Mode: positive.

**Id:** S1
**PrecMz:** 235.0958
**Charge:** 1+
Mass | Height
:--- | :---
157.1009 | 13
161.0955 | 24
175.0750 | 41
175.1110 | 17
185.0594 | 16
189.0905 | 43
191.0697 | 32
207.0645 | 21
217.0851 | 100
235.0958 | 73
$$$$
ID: Ion formula C13H15O4+; adduct and structure open. Estimated probability 1.00. Eluted at 1.6 min.
Fragment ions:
- 235.0958 = C13H15O4+ (precursor)
- 217.0851 = C13H13O3+ (loss of H2O)
- 207.0645 = C11H11O4+ (loss of C2H4)
- 191.0697 = C11H11O3+ (loss of C2H4O)
- 189.0905 = C12H13O2+ (loss of CH2O2)
- 185.0594 = C12H9O2+ (loss of CH6O2)
- 175.0750 = C11H11O2+ (loss of C2H4O2)
- 161.0955 = C11H13O+ (loss of C2H2O3)
- 157.1009 = C12H13+ (loss of CH2O4)

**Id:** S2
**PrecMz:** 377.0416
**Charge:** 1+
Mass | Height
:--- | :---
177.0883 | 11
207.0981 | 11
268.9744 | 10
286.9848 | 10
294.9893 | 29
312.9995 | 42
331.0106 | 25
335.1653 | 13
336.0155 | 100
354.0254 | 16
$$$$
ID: Not annotated. Eluted at 1.6 min.

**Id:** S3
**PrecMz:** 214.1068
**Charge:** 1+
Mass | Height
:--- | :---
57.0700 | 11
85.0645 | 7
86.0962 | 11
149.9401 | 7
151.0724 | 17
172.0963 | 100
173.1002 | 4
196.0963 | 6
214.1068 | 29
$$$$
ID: Ion formula C10H16NO4+; adduct and structure open. Estimated probability 1.00. Eluted at 1.6 min.
Fragment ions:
- 214.1068 = C10H16NO4+ (precursor)
- 196.0963 = C10H14NO3+ (loss of H2O)
- 172.0963 = C8H14NO3+ (loss of C2H2O)
- 86.0962 = C5H12N+
- 85.0645 = C5H9O+
- 57.0700 = C4H9+

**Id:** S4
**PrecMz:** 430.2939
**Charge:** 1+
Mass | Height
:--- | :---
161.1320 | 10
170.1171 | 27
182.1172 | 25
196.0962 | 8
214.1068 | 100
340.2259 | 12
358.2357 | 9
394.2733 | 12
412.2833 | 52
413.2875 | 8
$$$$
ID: C26H39NO4, [M+H]+, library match (level 2). SMILES CCC(C)c1c(O)c(C(=O)C2C3C(C)CC(C)CC3C=CC2C2(C)OC2C)c(O)n1C. Eluted at 1.6 min.
Fragment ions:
- 412.2833 = C26H38NO3+ (loss of H2O)
- 394.2733 = C26H36NO2+ (loss of 2 H2O)
- 358.2357 = C22H32NO3+ (piece *C1C=CC2CC(C)CC(C)C2C1C(=O)c1c(O)c(C(C)CC)n(C)c1O)
- 340.2259 = C22H30NO2+ (loss of C4H10O2)
- 214.1068 = C10H16NO4+
- 196.0962 = C10H14NO3+ (piece *C(=O)c1c(O)c(C(C)CC)n(C)c1O)
- 182.1172 = C10H16NO2+
- 170.1171 = C9H16NO2+ (piece *c1c(O)c(C(C)CC)n(C)c1O)
- 161.1320 = C12H17+

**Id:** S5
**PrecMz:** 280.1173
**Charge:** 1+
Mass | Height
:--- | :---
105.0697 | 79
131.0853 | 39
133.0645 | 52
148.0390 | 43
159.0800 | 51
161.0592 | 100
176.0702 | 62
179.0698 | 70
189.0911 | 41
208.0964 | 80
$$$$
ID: Ion formula C14H18NO5+; adduct and structure open. Estimated probability 0.99. Eluted at 1.7 min.
Fragment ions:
- 208.0964 = C11H14NO3+ (loss of C3H4O2)
- 189.0911 = C12H13O2+ (loss of C2H5NO3)
- 179.0698 = C10H11O3+
- 176.0702 = C10H10NO2+
- 161.0592 = C10H9O2+
- 159.0800 = C11H11O+
- 148.0390 = C8H6NO2+
- 133.0645 = C9H9O+
- 131.0853 = C10H11+
- 105.0697 = C8H9+

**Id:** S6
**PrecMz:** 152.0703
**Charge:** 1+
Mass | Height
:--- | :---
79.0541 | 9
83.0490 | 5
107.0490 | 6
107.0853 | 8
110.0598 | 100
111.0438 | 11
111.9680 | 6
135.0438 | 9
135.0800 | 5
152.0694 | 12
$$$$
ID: Ion formula C8H10NO2+; adduct and structure open. Estimated probability 1.00. Eluted at 1.7 min.
Fragment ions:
- 152.0694 = C8H10NO2+ (precursor)
- 135.0438 = C8H7O2+ (loss of NH3)
- 111.0438 = C6H7O2+ (loss of C2H3N)
- 110.0598 = C6H8NO+ (loss of C2H2O)
- 107.0490 = C7H7O+ (loss of CH3NO)
- 83.0490 = C5H7O+ (loss of C3H3NO)
- 79.0541 = C6H7+ (loss of C2H3NO2)

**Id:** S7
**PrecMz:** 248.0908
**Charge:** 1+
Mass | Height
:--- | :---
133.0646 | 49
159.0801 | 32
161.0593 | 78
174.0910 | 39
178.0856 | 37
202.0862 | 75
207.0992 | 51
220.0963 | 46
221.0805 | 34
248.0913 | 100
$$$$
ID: Ion formula C13H14NO4+; adduct and structure open. Estimated probability 0.99. Eluted at 1.7 min.
Fragment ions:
- 248.0913 = C13H14NO4+ (precursor)
- 221.0805 = C12H13O4+ (loss of HCN)
- 220.0963 = C12H14NO3+ (loss of CO)
- 202.0862 = C12H12NO2+ (loss of CH2O2)
- 178.0856 = C10H12NO2+ (loss of C3H2O2)
- 174.0910 = C11H12NO+ (loss of C2H2O3)
- 161.0593 = C10H9O2+ (loss of C3H5NO2)
- 159.0801 = C11H11O+ (loss of C2H3NO3)
- 133.0646 = C9H9O+

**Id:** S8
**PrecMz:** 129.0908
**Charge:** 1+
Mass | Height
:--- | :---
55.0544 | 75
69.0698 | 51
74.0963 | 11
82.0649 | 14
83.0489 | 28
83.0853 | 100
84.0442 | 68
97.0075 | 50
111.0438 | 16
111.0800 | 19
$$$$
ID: Likely formula C7H12O2 ([M+H]+, ion C7H13O2+). Estimated probability 0.96. Eluted at 1.8 min.
Fragment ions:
- 111.0800 = C7H11O+ (loss of H2O)
- 83.0853 = C6H11+ (loss of CH2O2)
- 83.0489 = C5H7O+ (loss of C2H6O)
- 69.0698 = C5H9+ (loss of C2H4O2)
- 55.0544 = C4H7+ (loss of C3H6O2)

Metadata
Organism: Alternaria
Instrument: Q Exactive
Study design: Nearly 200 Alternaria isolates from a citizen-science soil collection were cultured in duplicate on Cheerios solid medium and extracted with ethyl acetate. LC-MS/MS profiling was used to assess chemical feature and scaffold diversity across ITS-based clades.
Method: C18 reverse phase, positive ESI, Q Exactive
Extract: ethyl acetate
Material: fungal culture extract
Time: 3 weeks
Project: Chemical and Genetic Fungal Diversity
